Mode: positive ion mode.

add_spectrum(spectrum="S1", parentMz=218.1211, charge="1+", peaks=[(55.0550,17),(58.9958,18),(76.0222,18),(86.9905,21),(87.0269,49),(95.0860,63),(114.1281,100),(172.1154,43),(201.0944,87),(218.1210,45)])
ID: Ion C10H20NO2S+, likely [M+H]+ of C10H19NO2S; structure open. RT 3.5 min.
Ranked candidates for C10H19NO2S [M+H]+: 2-hexyl-1,3-thiazolidine-4-carboxylic acid, CCCCCCC1NC(C(=O)O)CS1 (38%); something else (62%)
Fragment ions: 55.0550 C4H7+; 58.9958 C2H3S+; 76.0222 C2H6NS+; 86.9905 C3H3OS+; 87.0269 C4H7S+; 95.0860 C7H11+; 114.1281 C7H16N+; 172.1154 C9H18NS+; 201.0944 C10H17O2S+; 218.1210 precursor

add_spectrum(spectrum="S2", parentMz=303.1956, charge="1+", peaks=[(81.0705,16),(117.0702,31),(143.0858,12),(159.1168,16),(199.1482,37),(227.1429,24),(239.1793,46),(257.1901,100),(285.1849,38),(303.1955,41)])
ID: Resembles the [M+H]+ spectrum of parthenolide (C=C1C(=O)OC2C1CCC(C)=CCCC1(C)OC21, m/z 249.1485); the precursor differs by +C4H6. So [M+H]+ of C19H26O3. Treat the relationship as a lead only. RT 3.6 min.
Fragment ions: 81.0705 C6H9+; 117.0702 C9H9+; 143.0858 C11H11+; 159.1168 C12H15+; 199.1482 C15H19+; 227.1429 C16H19O+; 239.1793 C18H23+; 257.1901 C18H25O+; 285.1849 C19H25O2+; 303.1955 precursor

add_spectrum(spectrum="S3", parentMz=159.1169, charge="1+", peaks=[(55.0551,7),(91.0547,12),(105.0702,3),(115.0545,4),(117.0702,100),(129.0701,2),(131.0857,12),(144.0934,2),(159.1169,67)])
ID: Ion formula C12H15+; adduct and structure open. May be an in-source fragment. RT 3.7 min.
Fragment ions: 55.0551 C4H7+; 91.0547 C7H7+; 115.0545 C9H7+; 117.0702 C9H9+; 131.0857 C10H11+; 159.1169 precursor

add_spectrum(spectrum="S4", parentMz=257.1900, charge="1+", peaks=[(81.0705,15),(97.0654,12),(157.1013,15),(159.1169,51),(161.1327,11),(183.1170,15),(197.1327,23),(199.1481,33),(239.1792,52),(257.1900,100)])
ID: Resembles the [M+H-H2O]+ spectrum of Dehydroepiandrosterone (CC12CCC3C(CC=C4CC(O)CCC43C)C1CCC2=O, m/z 271.2056); the precursor differs by -CH2. Ion formula C18H25O+. The link is tentative. May be an in-source fragment of S2. RT 3.6 min.
Fragment ions: 81.0705 C6H9+; 97.0654 C6H9O+; 157.1013 C12H13+; 159.1169 C12H15+; 161.1327 C12H17+; 183.1170 C14H15+; 197.1327 C15H17+; 199.1481 C15H19+; 239.1792 C18H23+; 257.1900 precursor

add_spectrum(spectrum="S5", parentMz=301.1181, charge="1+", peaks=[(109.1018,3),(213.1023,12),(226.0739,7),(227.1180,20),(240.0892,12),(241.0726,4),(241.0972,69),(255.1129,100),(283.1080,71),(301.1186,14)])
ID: Ion C16H17N2O4+, likely [M+H]+ of C16H16N2O4; structure open. RT 3.7 min.
Ranked candidates for C16H16N2O4 [M+H]+: C=CC1=C(C)C(=CC2=NC(=O)C(CCC(=O)O)=C2C)NC1=O (16%); something else (84%)
Fragment ions: 213.1023 C13H13N2O+; 227.1180 C14H15N2O+; 240.0892 C14H12N2O2+•; 241.0972 C14H13N2O2+; 255.1129 C15H15N2O2+; 283.1080 C16H15N2O3+; 301.1186 precursor

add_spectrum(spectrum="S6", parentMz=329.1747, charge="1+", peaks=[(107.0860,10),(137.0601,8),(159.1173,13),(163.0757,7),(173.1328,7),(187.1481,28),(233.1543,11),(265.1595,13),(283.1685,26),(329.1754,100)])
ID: Ion formula C20H25O4+; adduct and structure open. RT 3.7 min.
Fragment ions: 107.0860 C8H11+; 137.0601 C8H9O2+; 159.1173 C12H15+; 163.0757 C10H11O2+; 173.1328 C13H17+; 187.1481 C14H19+; 233.1543 C15H21O2+; 265.1595 C19H21O+; 329.1754 precursor

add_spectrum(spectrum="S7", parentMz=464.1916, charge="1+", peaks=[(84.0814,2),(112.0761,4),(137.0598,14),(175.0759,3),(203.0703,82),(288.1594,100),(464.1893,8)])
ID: Ion formula C23H30NO9+; adduct and structure open. RT 3.8 min.
Fragment ions: 137.0598 C8H9O2+; 203.0703 C12H11O3+; 288.1594 C17H22NO3+; 464.1893 precursor

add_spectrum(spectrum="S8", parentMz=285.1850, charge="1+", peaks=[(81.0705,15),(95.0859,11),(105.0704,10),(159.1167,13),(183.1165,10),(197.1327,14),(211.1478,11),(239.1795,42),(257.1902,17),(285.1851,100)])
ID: Ion formula C19H25O2+; adduct and structure open. RT 3.6 min.
Fragment ions: 81.0705 C6H9+; 95.0859 C7H11+; 105.0704 C8H9+; 159.1167 C12H15+; 183.1165 C14H15+; 197.1327 C15H17+; 211.1478 C16H19+; 239.1795 C18H23+; 257.1902 C18H25O+; 285.1851 precursor

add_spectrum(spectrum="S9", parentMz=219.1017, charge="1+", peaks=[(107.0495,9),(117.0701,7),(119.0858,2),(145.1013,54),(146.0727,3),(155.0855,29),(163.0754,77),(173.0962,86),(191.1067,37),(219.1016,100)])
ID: Ion formula C13H15O3+; adduct and structure open. RT 3.8 min.
Fragment ions: 107.0495 C7H7O+; 117.0701 C9H9+; 145.1013 C11H13+; 155.0855 C12H11+; 163.0754 C10H11O2+; 173.0962 C12H13O+; 191.1067 C12H15O2+; 219.1016 precursor

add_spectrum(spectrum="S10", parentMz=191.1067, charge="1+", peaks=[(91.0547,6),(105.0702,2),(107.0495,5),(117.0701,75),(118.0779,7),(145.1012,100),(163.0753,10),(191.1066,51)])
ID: Ion formula C12H15O2+; adduct and structure open. May be an in-source fragment. RT 3.8 min.
Fragment ions: 91.0547 C7H7+; 107.0495 C7H7O+; 117.0701 C9H9+; 145.1012 C11H13+; 163.0753 C10H11O2+; 191.1066 precursor

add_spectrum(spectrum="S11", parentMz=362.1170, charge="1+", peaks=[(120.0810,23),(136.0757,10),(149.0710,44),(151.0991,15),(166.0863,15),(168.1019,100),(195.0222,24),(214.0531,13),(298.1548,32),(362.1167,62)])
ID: Level 3: C17H19N3O4S | [M+H]+ | Omeprazole sulfone or isomer | c1(OC)c(C)cnc(CS(=O)(=O)c2nc3cc(OC)ccc3[nH]2)c1C. RT 3.6 min.
Fragment ions: 120.0810 C8H10N+; 136.0757 C8H10NO+; 149.0710 C8H9N2O+; 151.0991 C9H13NO+•; 166.0863 C9H12NO2+; 168.1019 C9H14NO2+; 195.0222 C8H7N2O2S+; 298.1548 C17H20N3O2+; 362.1167 precursor

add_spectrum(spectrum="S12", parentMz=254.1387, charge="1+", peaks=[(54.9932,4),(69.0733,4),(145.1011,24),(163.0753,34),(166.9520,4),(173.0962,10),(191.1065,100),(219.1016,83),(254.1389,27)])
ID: Ibuprofen carboxy acid, CC(Cc1ccc(C(C)C(=O)O)cc1)C(=O)O; C13H16O4, [M+NH4]+. No standard was run. RT 3.8 min.
Ranked candidates for C13H16O4 [M+NH4]+: Ibuprofen carboxy acid, CC(Cc1ccc(C(C)C(=O)O)cc1)C(=O)O (91%); something else (9%)
Fragment ions: 145.1011 C11H13+; 163.0753 C10H11O2+; 173.0962 C12H13O+; 191.1065 C12H15O2+; 219.1016 C13H15O3+; 254.1389 precursor

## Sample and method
Sample origin: Homo sapiens
MS platform: Q Exactive
Study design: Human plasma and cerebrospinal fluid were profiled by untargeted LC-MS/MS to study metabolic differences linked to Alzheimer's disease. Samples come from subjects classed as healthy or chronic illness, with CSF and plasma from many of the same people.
Clinical group: healthy
Method: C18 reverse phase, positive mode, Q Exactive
Extract: methanol-water (4:1)
Material: blood plasma
Title: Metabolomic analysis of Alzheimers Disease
Keywords: Alzheimer's, Plasma, CSF
